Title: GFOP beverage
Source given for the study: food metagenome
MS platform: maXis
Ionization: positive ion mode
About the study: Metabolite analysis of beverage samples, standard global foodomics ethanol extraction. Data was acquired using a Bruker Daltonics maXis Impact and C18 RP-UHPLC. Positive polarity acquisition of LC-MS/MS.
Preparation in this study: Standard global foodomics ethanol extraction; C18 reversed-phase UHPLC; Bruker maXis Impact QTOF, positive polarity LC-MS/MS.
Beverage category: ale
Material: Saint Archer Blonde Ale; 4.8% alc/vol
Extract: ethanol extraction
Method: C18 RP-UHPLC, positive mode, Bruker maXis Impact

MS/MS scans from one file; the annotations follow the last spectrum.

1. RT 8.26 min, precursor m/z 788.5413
184.074|100.0 185.076|12.3 337.270|6.0 341.305|4.9[C21H41O3+] 350.267|5.2
352.283|4.2 601.515|5.5 603.534|94.4[C39H71O4+] 604.540|40.9 605.540|11.8
785.583|9.2
2. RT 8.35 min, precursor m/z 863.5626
263.239|5.2 603.536|100.0[C39H71O4+] 604.539|48.6 605.539|11.2
3. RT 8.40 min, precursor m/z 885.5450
283.019|100.0[C6H13NaO9P+] 284.023|4.6 603.535|23.0 604.537|6.1 605.547|5.5[C37H74NaO4+]
625.517|6.9 627.535|4.9 885.550|29.9[precursor]
4. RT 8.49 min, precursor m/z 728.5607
125.002|4.1 184.074|100.0[C5H15NO4P+] 337.276|15.9[C21H37O3+] 338.274|6.0 339.293|6.8
591.534|11.2[C38H71O4+]
5. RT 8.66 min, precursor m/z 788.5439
184.074|54.3 185.076|6.6 339.294|4.2 341.308|4.7 350.269|5.0[C21H36NO3+]
603.534|100.0[C39H71O4+] 604.539|40.9 605.546|10.3 785.583|4.9
6. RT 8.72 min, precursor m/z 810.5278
184.074|100.0 207.999|69.4[C3H8NNaO6P+] 341.303|6.9 603.531|13.3[C37H72NaO4+] 604.533|9.2[C38H70NO4+]
623.497|8.5 625.518|5.8 627.538|4.2[C41H71O4+] 629.551|34.2 630.551|5.5
810.525|13.8[precursor]
7. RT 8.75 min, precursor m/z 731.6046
184.074|100.0[C5H15NO4P+] 185.076|8.4 337.274|10.1[C21H37O3+] 339.287|5.7 591.535|10.8
8. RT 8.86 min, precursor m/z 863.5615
603.536|100.0[C39H71O4+] 604.537|39.7 605.546|10.1
9. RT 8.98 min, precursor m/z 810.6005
184.074|100.0[C5H15NO4P+] 185.075|4.6 207.998|32.2 376.285|4.3[C23H38NO3+] 603.530|5.2
627.532|5.1 629.552|60.4[C41H73O4+] 630.554|20.3 807.575|4.7 810.596|7.4[precursor]
10. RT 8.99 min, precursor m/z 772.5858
184.074|100.0[C5H15NO4P+] 185.077|8.3 591.533|10.7 629.552|12.8[C41H73O4+] 630.557|9.4
772.588|11.9[precursor]
11. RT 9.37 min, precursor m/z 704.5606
184.074|100.0[C5H15NO4P+] 185.076|5.7 339.294|11.5[C24H37N+•] 603.533|12.3 604.537|5.9
12. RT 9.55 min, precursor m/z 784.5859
146.983|16.0 184.074|100.0[C5H15NO4P+] 185.076|7.5 577.522|5.2[C37H69O4+] 578.522|4.5
599.499|8.1 603.534|29.9[C39H71O4+] 604.536|8.3 723.494|9.7 724.503|5.6
782.568|18.7 784.586|9.4[precursor]
13. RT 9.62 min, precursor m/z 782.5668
146.983|30.0[C2H5NaO4P+] 184.073|100.0 185.073|6.5 577.518|9.7 578.524|4.5
599.499|20.0 600.509|7.2[C33H72NNaO4P+] 723.495|19.4[C39H73NaO8P+ (loss of C3H9N)] 724.494|9.9 782.569|33.4[precursor]
14. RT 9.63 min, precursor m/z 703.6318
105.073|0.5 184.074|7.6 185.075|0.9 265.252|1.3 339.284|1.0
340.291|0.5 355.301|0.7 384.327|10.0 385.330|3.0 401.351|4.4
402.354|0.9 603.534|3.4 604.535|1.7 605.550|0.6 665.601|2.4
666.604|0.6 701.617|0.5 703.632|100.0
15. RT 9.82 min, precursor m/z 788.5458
184.074|100.0[C5H15NO4P+] 185.077|6.5 603.536|22.4[C39H71O4+] 604.539|13.0 786.599|9.5

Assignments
1 (788.5413): Lipid: PS 36:2 (C42H78NO10P, [M+H]+).
2 (863.5626): Ion C45H84O13P+, likely [M+H]+ of C45H83O13P; structure open. Class: Glycerophospholipids. Confidence 0.98.
3 (885.5450): Ion C45H83NaO13P+, likely [M+Na]+ of C45H83O13P; structure open. Confidence 0.96.
4 (728.5607): The ion is C41H79NO7P+. Class: Glycerophospholipids. Confidence 1.00.
5 (788.5439): Level 3: PS 36:2 | C42H78NO10P | [M+H]+.
6 (810.5278): The ion is C42H78NNaO10P+. Class: Glycerophospholipids. This ion alone may not settle the call. Confidence 0.92.
7 (731.6046): Lipid: SM 36:1;O2 (C41H83N2O6P, [M+H]+). Only the total of carbons and double bonds is known.
8 (863.5615): Ion C45H84O13P+, likely [M+H]+ of C45H83O13P; structure open. Class: Glycerophospholipids.
9 (810.6005): PC 38:4, C46H84NO8P, [M+H]+; phosphatidylcholine by its class-specific fragments. Only the total of carbons and double bonds is known.
10 (772.5858): The ion is C43H83NO8P+. Confidence 1.00.
11 (704.5606): Level 3: PC O-31:1 | C39H78NO7P | [M+H]+.
12 (784.5859): Ion C44H83NO8P+, likely [M+H]+ of C44H82NO8P; structure open.
13 (782.5668): The ion is C42H82NNaO8P+.
14 (703.6318): Unassigned.
15 (788.5458): Ion C42H79NO10P+, likely [M+H]+ of C42H78NO10P; structure open. Class: Glycerophospholipids. Confidence 0.99.
